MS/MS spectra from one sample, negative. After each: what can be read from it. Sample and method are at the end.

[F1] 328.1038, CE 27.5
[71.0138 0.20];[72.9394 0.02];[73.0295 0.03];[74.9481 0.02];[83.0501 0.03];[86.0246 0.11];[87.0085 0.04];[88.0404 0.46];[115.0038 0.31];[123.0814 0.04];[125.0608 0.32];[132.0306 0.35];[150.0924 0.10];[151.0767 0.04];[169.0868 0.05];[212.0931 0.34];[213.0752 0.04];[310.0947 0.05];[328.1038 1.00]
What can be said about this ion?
Peaks explained: 132.0306 C4H6NO4-, 88.0404 C3H6NO2-. C14H18NO8-; most likely C14H19NO8 as [M-H]-. No structure assigned. Likely class: Carboxylic acids and derivatives. Confidence 0.98.

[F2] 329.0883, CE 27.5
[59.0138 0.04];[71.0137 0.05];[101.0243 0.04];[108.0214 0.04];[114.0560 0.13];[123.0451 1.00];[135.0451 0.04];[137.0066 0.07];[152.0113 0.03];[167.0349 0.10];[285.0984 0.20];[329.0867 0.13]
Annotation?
C14H17O9-; most likely C14H18O9 as [M-H]-. No structure assigned. Confidence 0.96.

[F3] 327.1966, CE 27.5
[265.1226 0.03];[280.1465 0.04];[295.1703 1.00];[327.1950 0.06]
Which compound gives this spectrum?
C21H27O3-; most likely C21H28O3 as [M-H]-. No structure assigned. Confidence 1.00.

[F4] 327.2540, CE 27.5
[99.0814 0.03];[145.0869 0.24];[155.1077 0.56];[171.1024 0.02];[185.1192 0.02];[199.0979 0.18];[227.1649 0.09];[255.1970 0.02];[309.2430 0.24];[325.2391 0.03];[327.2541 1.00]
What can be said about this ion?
Assigned ions: 309.2430 C19H33O3-, 155.1077 C9H15O2-. C19H35O4-; most likely C19H36O4 as [M-H]-. No structure assigned. Confidence 0.94.

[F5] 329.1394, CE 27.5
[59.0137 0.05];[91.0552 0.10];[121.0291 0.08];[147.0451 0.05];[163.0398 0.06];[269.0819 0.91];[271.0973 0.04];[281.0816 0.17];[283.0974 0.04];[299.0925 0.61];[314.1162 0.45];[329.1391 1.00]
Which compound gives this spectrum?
Peaks explained: 299.0925 C17H15O5-, 281.0816 C17H13O4-, 269.0819 C16H13O4-, 163.0398 C9H7O3-, 121.0291 C7H5O2-, 91.0552 C7H7-. C19H21O5-; most likely C19H22O5 as [M-H]-. No structure assigned. Confidence 0.97.
Candidates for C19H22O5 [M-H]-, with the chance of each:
  Fragransol B, COc1cc(C2Oc3c(OC)cc(CCO)cc3C2C)ccc1O (0.15)
  not listed (0.85)

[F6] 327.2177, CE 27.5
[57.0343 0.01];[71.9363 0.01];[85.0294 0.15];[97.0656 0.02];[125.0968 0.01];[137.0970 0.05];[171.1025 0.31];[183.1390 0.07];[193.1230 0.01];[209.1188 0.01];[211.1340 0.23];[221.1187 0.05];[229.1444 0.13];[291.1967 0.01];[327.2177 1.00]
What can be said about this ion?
Peaks explained: 229.1444 C12H21O4-, 211.1340 C12H19O3-, 183.1390 C11H19O2-, 171.1025 C9H15O3-, 137.0970 C9H13O-, 85.0294 C4H5O2-. FA 18:2;O3, C18H32O5, [M-H]- (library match). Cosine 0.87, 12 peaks.

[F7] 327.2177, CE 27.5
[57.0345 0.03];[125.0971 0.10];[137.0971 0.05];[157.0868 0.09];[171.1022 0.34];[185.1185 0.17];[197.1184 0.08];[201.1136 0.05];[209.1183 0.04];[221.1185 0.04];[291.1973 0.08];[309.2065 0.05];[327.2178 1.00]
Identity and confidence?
Peaks explained: 291.1973 C18H27O3-, 197.1184 C11H17O3-, 185.1185 C10H17O3-, 171.1022 C9H15O3-, 157.0868 C8H13O3-, 125.0971 C8H13O-. Composition C18H31O5-; not identified further. Likely class: Fatty Acyls. Confidence 1.00.

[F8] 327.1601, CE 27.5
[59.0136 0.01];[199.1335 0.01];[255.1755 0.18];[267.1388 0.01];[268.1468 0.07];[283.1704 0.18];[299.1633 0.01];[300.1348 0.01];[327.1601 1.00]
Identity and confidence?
Main product ions: 283.1704 C19H23O2-, 267.1388 C18H19O2-, 255.1755 C18H23O-. Composition C20H23O4-; not identified further. Confidence 1.00.

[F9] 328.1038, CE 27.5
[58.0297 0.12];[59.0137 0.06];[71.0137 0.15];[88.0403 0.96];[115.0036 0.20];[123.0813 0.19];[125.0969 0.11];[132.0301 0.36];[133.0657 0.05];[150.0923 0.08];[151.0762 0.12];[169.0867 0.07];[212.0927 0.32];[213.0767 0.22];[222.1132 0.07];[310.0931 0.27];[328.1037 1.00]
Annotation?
Assigned ions: 310.0931 C14H16NO7-, 213.0767 C10H13O5-, 212.0927 C10H14NO4-, 132.0301 C4H6NO4-, 115.0036 C4H3O4-, 88.0403 C3H6NO2-. C14H18NO8-; most likely C14H19NO8 as [M-H]-. No structure assigned. Confidence 0.97.

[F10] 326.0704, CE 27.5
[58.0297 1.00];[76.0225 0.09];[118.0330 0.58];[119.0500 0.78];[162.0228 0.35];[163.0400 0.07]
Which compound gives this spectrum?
Assigned ions: 119.0500 C8H7O-, 118.0330 C4H8NOS-, 58.0297 C2H4NO-. C14H16NO6S-; most likely C14H17NO6S as [M-H]-. No structure assigned. Likely class: Carboxylic acids and derivatives. Confidence 0.98.

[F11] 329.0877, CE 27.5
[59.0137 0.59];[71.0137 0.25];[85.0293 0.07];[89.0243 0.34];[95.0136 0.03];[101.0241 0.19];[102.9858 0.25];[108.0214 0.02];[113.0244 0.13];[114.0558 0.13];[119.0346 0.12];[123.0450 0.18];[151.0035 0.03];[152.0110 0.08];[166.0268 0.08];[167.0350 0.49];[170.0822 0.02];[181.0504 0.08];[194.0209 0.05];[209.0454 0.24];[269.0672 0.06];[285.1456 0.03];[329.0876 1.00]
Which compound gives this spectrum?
Fragments: 167.0350 C8H7O4-, 89.0243 C3H5O3-, 71.0137 C3H3O2-, 59.0137 C2H3O2-. Composition C14H17O9-; not identified further. Confidence 1.00.

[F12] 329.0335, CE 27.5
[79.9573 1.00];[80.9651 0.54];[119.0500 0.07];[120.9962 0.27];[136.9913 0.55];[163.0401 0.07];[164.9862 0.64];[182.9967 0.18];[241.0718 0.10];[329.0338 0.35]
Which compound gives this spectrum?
Fragment formulas: 164.9862 C4H5O5S-, 136.9913 C3H5O4S-, 120.9962 C3H5O3S-, 80.9651 HO3S-. Ion C13H13O8S-; neutral C13H14O8S, RDBE 7; structure open.

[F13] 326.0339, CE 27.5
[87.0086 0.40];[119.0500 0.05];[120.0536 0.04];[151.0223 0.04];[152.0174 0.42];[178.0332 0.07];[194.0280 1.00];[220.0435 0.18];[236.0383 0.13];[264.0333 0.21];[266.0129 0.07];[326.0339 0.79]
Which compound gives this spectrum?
Fragment formulas: 264.0333 C12H10NO4S-, 236.0383 C11H10NO3S-, 220.0435 C11H10NO2S-, 194.0280 C9H8NO2S-, 152.0174 C7H6NOS-, 87.0086 C3H3O3-. Tentative composition C13H12NO7S-. Confidence 0.68.

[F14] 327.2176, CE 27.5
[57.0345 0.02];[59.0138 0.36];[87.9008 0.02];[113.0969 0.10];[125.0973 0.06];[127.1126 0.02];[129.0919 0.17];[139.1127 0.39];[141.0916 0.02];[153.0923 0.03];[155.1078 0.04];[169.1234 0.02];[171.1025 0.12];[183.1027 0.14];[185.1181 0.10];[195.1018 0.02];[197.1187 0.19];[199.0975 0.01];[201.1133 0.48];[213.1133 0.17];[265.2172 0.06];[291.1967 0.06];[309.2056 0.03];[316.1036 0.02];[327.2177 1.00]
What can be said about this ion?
Peaks explained: 201.1133 C10H17O4-, 197.1187 C11H17O3-, 139.1127 C9H15O-, 59.0138 C2H3O2-. Composition C18H31O5-; not identified further. Confidence 1.00.

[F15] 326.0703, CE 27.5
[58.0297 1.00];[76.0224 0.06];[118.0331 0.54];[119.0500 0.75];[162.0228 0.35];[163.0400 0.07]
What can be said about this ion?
Peaks explained: 119.0500 C8H7O-, 58.0297 C2H4NO-. C14H16NO6S-; most likely C14H17NO6S as [M-H]-. No structure assigned. Likely class: Carboxylic acids and derivatives. Confidence 0.98.

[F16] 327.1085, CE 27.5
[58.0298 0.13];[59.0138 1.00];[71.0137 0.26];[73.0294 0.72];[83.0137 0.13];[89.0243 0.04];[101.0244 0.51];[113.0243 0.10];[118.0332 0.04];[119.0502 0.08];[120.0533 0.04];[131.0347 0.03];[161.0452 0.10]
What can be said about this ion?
Fragment formulas: 73.0294 C3H5O2-, 59.0138 C2H3O2-. C15H19O8-; most likely C15H20O8 as [M-H]-. No structure assigned. Confidence 0.97.

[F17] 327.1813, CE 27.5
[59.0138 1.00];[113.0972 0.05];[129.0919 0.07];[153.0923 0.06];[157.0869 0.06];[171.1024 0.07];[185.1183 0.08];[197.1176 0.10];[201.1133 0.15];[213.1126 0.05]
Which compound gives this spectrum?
Assigned ions: 201.1133 C10H17O4-, 185.1183 C10H17O3-, 171.1024 C9H15O3-, 157.0869 C8H13O3-, 129.0919 C7H13O2-, 59.0138 C2H3O2-. Composition C17H27O6-; not identified further. Confidence 0.93.

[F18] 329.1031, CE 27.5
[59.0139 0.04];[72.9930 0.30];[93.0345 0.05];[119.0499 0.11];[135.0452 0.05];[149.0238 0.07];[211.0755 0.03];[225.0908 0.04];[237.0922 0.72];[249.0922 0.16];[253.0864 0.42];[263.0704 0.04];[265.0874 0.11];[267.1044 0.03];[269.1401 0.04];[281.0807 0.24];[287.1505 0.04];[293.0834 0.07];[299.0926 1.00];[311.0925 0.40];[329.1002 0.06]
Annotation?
Fragment formulas: 311.0925 C18H15O5-, 299.0926 C17H15O5-, 237.0922 C16H13O2-. Composition C18H17O6-; not identified further. Confidence 1.00.

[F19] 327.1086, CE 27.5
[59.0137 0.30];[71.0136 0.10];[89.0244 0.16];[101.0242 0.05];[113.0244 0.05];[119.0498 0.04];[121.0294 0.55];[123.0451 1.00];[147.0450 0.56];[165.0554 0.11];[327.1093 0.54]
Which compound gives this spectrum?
Fragment formulas: 147.0450 C9H7O2-, 123.0451 C7H7O2-. C15H19O8-; most likely C15H20O8 as [M-H]-. No structure assigned. Confidence 0.99.
Candidates, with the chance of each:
  aucubin, OCC1=CC(O)C2C=COC(OC3OC(CO)C(O)C(O)C3O)C12 as [M-H-H2O]- (0.05)
  2'-O-acetylsalicin, CC(=O)OC1C(Oc2ccccc2CO)OC(CO)C(O)C1O as [M-H]- (0.05)
  CC1=CC(=O)C2C=COC(OC3OC(CO)C(O)C(O)C3O)C12 as [M-H]- (0.04)
  not listed (0.86)

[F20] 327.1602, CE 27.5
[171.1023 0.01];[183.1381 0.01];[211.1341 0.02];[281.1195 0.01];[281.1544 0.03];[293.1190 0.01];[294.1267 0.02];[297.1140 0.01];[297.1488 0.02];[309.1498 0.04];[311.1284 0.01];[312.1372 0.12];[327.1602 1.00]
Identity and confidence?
Main product ions: 309.1498 C20H21O3-, 281.1544 C19H21O2-, 211.1341 C12H19O3-. Composition C20H23O4-; not identified further. Confidence 1.00.

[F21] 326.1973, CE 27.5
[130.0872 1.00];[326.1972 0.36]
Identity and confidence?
Composition C17H28NO5-; not identified further. Confidence 0.96.

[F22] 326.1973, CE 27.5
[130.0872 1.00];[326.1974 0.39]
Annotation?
Composition C17H28NO5-; not identified further. Likely class: Carboxylic acids and derivatives. Confidence 0.99.

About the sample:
Study organism: Selaginella moellendorffii
Acquired on: Q Exactive
Study: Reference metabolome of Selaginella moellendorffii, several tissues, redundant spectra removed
